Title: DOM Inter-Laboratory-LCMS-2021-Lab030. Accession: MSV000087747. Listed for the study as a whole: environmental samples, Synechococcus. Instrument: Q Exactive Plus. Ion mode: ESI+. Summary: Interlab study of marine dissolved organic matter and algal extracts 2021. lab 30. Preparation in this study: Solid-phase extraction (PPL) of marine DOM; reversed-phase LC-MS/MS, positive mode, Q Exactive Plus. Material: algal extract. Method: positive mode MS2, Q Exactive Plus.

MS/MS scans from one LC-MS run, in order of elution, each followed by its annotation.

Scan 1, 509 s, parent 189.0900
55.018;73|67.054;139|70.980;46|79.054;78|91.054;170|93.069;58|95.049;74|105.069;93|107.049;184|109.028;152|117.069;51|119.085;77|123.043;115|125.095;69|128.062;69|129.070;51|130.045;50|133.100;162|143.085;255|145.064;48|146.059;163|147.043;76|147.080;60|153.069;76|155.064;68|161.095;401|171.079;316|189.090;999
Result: The ion is C12H13O2+.
Fragment ions: 55.018: C3H3O+; 67.054: C5H7+; 79.054: C6H7+; 91.054: C7H7+; 93.069: C7H9+; 95.049: C6H7O+; 105.069: C8H9+; 107.049: C7H7O+; 109.028: C6H5O2+; 117.069: C9H9+; 119.085: C9H11+; 123.043: C7H7O2+; 128.062: C10H8+•; 129.070: C10H9+; 133.100: C10H13+; 143.085: C11H11+; 145.064: C10H9O+; 147.043: C9H7O2+; 147.080: C10H11O+; 153.069: C12H9+; 161.095: C11H13O+; 171.079: C12H11O+; 189.090: C12H13O2+ (precursor)

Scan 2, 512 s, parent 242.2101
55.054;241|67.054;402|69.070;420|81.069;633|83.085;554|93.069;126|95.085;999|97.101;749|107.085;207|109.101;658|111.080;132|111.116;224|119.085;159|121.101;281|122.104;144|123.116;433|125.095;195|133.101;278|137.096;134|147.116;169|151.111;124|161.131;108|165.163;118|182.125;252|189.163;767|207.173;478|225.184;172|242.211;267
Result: The ion is C14H28NO2+.
Fragment ions: 55.054: C4H7+; 67.054: C5H7+; 69.070: C5H9+; 81.069: C6H9+; 83.085: C6H11+; 93.069: C7H9+; 95.085: C7H11+; 97.101: C7H13+; 107.085: C8H11+; 109.101: C8H13+; 111.080: C7H11O+; 111.116: C8H15+; 119.085: C9H11+; 121.101: C9H13+; 123.116: C9H15+; 125.095: C8H13O+; 133.101: C10H13+; 147.116: C11H15+; 161.131: C12H17+; 165.163: C12H21+; 189.163: C14H21+; 207.173: C14H23O+; 225.184: C14H25O2+; 242.211: C14H28NO2+ (precursor)

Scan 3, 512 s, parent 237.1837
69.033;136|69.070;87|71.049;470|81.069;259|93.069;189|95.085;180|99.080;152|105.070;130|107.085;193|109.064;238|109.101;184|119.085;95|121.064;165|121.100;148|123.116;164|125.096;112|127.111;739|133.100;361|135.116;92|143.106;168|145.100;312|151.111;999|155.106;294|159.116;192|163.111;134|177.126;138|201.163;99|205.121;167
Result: The ion is C15H25O2+.
Fragment ions: 69.033: C4H5O+; 69.070: C5H9+; 71.049: C4H7O+; 81.069: C6H9+; 93.069: C7H9+; 95.085: C7H11+; 99.080: C6H11O+; 105.070: C8H9+; 107.085: C8H11+; 109.064: C7H9O+; 109.101: C8H13+; 119.085: C9H11+; 121.064: C8H9O+; 121.100: C9H13+; 123.116: C9H15+; 125.096: C8H13O+; 127.111: C8H15O+; 133.100: C10H13+; 135.116: C10H15+; 143.106: C8H15O2+; 151.111: C10H15O+; 155.106: C9H15O2+; 159.116: C12H15+; 163.111: C11H15O+; 177.126: C12H17O+; 201.163: C15H21+

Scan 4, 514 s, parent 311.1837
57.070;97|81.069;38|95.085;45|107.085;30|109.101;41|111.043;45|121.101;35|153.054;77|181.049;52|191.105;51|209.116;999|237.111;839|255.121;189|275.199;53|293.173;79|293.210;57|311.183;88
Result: The ion is C17H27O5+.
Fragment ions: 57.070: C4H9+; 95.085: C7H11+; 109.101: C8H13+; 111.043: C6H7O2+; 153.054: C8H9O3+; 181.049: C9H9O4+; 191.105: C12H15O2+; 209.116: C12H17O3+; 237.111: C13H17O4+; 255.121: C13H19O5+; 293.173: C17H25O4+; 311.183: C17H27O5+ (precursor)

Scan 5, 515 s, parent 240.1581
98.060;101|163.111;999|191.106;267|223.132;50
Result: The ion is C13H22NO3+.
Fragment ions: 163.111: C11H15O+; 191.106: C12H15O2+; 223.132: C13H19O3+

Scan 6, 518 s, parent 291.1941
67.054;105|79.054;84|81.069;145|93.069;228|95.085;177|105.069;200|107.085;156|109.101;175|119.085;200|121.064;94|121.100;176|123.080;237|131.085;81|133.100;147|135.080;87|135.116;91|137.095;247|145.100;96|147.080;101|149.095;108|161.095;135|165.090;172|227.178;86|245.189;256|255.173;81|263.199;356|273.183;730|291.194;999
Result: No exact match. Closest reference: Isopetasol, CC(C)=C1CC2(C)C(=CC1=O)CCC(O)C2C ([M+H]+ 235.1693), shifted by +56.0262 (+C3H4O). That gives C18H26O3 ([M+H]+). The formula is firmer than the structure.
Fragment ions: 67.054: C5H7+; 79.054: C6H7+; 81.069: C6H9+; 93.069: C7H9+; 95.085: C7H11+; 105.069: C8H9+; 107.085: C8H11+; 109.101: C8H13+; 119.085: C9H11+; 121.064: C8H9O+; 121.100: C9H13+; 123.080: C8H11O+; 131.085: C10H11+; 133.100: C10H13+; 135.080: C9H11O+; 135.116: C10H15+; 137.095: C9H13O+; 145.100: C11H13+; 147.080: C10H11O+; 149.095: C10H13O+; 161.095: C11H13O+; 165.090: C10H13O2+; 245.189: C17H25O+; 255.173: C18H23O+; 273.183: C18H25O2+; 291.194: C18H27O3+ (precursor)

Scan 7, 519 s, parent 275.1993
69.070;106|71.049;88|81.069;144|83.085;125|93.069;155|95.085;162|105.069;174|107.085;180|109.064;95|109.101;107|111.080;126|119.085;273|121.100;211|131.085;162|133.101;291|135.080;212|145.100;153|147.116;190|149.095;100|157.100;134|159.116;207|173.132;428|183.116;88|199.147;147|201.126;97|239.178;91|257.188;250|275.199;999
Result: The ion is C18H27O2+.
Fragment ions: 69.070: C5H9+; 71.049: C4H7O+; 81.069: C6H9+; 83.085: C6H11+; 93.069: C7H9+; 95.085: C7H11+; 105.069: C8H9+; 107.085: C8H11+; 109.064: C7H9O+; 109.101: C8H13+; 111.080: C7H11O+; 119.085: C9H11+; 121.100: C9H13+; 131.085: C10H11+; 133.101: C10H13+; 135.080: C9H11O+; 145.100: C11H13+; 147.116: C11H15+; 149.095: C10H13O+; 157.100: C12H13+; 159.116: C12H15+; 173.132: C13H17+; 199.147: C15H19+; 201.126: C14H17O+; 239.178: C18H23+; 257.188: C18H25O+; 275.199: C18H27O2+ (precursor)

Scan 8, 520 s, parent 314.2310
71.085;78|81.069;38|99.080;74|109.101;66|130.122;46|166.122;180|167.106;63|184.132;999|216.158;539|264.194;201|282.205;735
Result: The ion is C17H32NO4+.
Fragment ions: 71.085: C5H11+; 99.080: C6H11O+; 109.101: C8H13+; 130.122: C7H16NO+; 166.122: C10H16NO+; 167.106: C10H15O2+; 184.132: C10H18NO2+; 216.158: C11H22NO3+; 264.194: C16H26NO2+; 282.205: C16H28NO3+
